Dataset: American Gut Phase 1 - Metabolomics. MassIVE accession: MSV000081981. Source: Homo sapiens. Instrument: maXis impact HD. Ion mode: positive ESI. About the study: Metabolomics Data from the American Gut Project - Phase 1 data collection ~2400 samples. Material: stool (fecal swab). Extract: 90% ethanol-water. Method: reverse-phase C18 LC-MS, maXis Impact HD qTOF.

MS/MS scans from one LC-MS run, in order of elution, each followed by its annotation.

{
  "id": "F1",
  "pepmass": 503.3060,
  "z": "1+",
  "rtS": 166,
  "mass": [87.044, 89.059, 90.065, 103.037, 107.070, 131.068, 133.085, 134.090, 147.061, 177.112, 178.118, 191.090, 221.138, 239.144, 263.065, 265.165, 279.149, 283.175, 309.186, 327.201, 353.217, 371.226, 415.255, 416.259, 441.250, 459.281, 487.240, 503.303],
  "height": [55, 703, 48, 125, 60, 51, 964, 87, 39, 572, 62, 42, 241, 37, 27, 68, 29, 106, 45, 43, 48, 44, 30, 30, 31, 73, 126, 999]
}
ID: Tentative: undecaethylene glycol (C22H46O12, [M+H]+), OCCOCCOCCOCCOCCOCCOCCOCCOCCOCCOCCO, or a close isomer. (Organic oxygen compounds / Organooxygen compounds).
Annotated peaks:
503.303: C22H47O12+ precursor
459.281: C20H43O11+ loss of C2H4O
327.201: C14H31O8+
283.175: C12H27O7+
265.165: C12H25O6+
221.138: C10H21O5+
177.112: C8H17O4+
133.085: C6H13O3+
107.070: C4H11O3+
89.059: C4H9O2+
87.044: C4H7O2+

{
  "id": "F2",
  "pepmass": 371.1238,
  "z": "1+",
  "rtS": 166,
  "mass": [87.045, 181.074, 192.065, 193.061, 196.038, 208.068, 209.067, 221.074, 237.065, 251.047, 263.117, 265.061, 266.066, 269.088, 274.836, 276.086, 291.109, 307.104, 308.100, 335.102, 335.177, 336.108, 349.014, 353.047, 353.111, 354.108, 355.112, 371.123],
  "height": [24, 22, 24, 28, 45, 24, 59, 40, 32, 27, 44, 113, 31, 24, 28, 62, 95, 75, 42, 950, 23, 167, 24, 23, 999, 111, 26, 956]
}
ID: Composition C19H19N2O6+; not identified further. Estimated probability 0.95.
Annotated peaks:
371.123: C19H19N2O6+ precursor
353.111: C19H17N2O5+ loss of H2O
335.102: C19H15N2O4+ loss of 2 H2O
276.086: C14H14NO5+ loss of C5H5NO
265.061: C15H9N2O3+
263.117: C17H15N2O+

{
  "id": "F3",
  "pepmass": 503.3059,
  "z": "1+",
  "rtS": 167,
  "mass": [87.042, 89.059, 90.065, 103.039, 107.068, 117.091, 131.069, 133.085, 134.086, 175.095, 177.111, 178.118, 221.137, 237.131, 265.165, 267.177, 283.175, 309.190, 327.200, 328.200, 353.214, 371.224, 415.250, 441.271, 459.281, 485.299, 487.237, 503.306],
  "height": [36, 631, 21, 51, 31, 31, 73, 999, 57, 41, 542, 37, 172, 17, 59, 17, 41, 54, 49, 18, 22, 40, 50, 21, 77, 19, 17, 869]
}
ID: Putatively undecaethylene glycol (C22H46O12, [M+H]+): OCCOCCOCCOCCOCCOCCOCCOCCOCCOCCOCCO.
Annotated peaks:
503.306: C22H47O12+ precursor
459.281: C20H43O11+ loss of C2H4O
327.200: C14H31O8+
283.175: C12H27O7+
265.165: C12H25O6+
221.137: C10H21O5+
177.111: C8H17O4+
175.095: C8H15O4+
133.085: C6H13O3+
131.069: C6H11O3+
117.091: C6H13O2+
89.059: C4H9O2+

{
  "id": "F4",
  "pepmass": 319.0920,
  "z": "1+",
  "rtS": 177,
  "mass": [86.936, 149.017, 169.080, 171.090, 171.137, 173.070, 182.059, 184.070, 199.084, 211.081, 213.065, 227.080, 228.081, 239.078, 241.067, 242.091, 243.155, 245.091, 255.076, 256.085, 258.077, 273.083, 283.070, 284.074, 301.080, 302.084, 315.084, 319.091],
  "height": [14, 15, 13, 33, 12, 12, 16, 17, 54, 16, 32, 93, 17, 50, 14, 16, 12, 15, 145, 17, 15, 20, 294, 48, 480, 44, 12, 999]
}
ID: C15H15N2O6+; most likely C15H14N2O6 as [M+H]+. No structure assigned. Estimated probability 0.97.
Annotated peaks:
319.091: C15H15N2O6+ precursor
301.080: C15H13N2O5+ loss of H2O
283.070: C15H11N2O4+ loss of 2 H2O
255.076: C14H11N2O3+ loss of CH2O2 + H2O
239.078: C11H13NO5+•
227.080: C13H11N2O2+ loss of C2H4O4
213.065: C12H9N2O2+

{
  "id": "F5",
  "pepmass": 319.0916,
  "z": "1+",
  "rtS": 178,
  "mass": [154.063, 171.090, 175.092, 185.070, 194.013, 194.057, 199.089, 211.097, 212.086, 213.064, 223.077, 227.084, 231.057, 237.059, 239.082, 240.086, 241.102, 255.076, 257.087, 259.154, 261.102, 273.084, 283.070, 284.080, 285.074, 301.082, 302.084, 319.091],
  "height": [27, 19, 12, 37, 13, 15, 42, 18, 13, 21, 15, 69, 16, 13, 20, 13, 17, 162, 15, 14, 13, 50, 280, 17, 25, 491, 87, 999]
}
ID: C15H15N2O6+; most likely C15H14N2O6 as [M+H]+. No structure assigned. Estimated probability 0.95.
Annotated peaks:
319.091: C15H15N2O6+ precursor
301.082: C15H13N2O5+ loss of H2O
283.070: C15H11N2O4+ loss of 2 H2O
255.076: C14H11N2O3+ loss of CH2O2 + H2O
239.082: C14H11N2O2+ loss of CH4O4
213.064: C12H9N2O2+
185.070: C11H9N2O+

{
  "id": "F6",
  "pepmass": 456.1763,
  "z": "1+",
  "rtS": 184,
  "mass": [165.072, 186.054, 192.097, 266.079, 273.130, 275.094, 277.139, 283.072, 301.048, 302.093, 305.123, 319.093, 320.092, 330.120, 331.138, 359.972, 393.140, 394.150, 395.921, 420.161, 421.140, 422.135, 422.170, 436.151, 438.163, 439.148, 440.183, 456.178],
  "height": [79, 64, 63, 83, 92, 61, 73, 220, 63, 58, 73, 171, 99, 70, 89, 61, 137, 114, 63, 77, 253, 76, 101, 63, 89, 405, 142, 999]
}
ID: C23H26N3O7+; most likely C23H25N3O7 as [M+H]+. No structure assigned. Estimated probability 0.80.
Annotated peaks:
456.178: C23H26N3O7+ precursor
439.148: C23H23N2O7+ loss of NH3
438.163: C23H24N3O6+ loss of H2O
422.135: C22H20N3O6+ loss of CH6O
421.140: C23H21N2O6+ loss of H2O + NH3
394.150: C22H22N2O5+•
331.138: C13H21N3O7+•
330.120: C17H18N2O5+•
320.092: C19H14NO4+
319.093: C15H15N2O6+
305.123: C16H19NO5+•
302.093: C20H14O3+•
283.072: C15H11N2O4+
275.094: C18H13NO2+•
273.130: C11H19N3O5+•
266.079: C13H14O6+•
192.097: C6H14N3O4+
186.054: C11H8NO2+
Possible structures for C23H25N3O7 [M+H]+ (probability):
CN(C)c1ccc(O)c2c(O)c3c(cc12)CC1C(N(C)C)C(=O)C(C(N)=O)=C(O)C1(O)C3=O 0.20
none of these 0.80

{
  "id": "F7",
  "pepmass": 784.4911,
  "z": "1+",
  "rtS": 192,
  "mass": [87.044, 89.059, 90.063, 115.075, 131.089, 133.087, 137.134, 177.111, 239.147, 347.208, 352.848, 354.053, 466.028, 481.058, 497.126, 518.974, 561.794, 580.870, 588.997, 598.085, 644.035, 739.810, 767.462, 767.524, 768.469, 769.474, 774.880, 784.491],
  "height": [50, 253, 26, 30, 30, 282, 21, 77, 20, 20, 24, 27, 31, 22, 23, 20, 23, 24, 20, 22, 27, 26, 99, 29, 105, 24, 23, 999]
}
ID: Best structure, with high confidence: HO-PEG17-OH, OCCOCCOCCOCCOCCOCCOCCOCCOCCOCCOCCOCCOCCOCCOCCOCCOCCO (C34H70O18, [M+NH4]+). Likely class: Organooxygen compounds. Estimated probability 1.00.
Annotated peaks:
784.491: C34H74NO18+ precursor
767.462: C34H71O18+ loss of NH3
347.208: C17H31O7+
239.147: C10H23O6+
133.087: C6H13O3+
115.075: C6H11O2+
89.059: C4H9O2+
87.044: C4H7O2+
Possible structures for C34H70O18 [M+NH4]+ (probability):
HO-PEG17-OH, OCCOCCOCCOCCOCCOCCOCCOCCOCCOCCOCCOCCOCCOCCOCCOCCOCCO 1.00
none of these 0.00

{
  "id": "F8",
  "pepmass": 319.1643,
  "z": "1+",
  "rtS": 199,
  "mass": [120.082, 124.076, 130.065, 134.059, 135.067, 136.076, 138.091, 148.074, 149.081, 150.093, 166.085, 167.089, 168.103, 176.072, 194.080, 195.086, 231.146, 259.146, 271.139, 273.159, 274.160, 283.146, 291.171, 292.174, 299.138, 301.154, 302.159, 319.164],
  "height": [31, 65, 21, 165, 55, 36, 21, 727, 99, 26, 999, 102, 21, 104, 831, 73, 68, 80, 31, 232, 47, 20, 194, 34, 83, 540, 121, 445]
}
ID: C17H23N2O4+; most likely C17H22N2O4 as [M+H]+. No structure assigned. Estimated probability 0.96.
Annotated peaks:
301.154: C17H21N2O3+ loss of H2O
291.171: C16H23N2O3+ loss of CO
273.159: C16H21N2O2+ loss of CH2O2
194.080: C10H12NO3+
166.085: C9H12NO2+
149.081: C6H13O4+
124.076: C7H10NO+
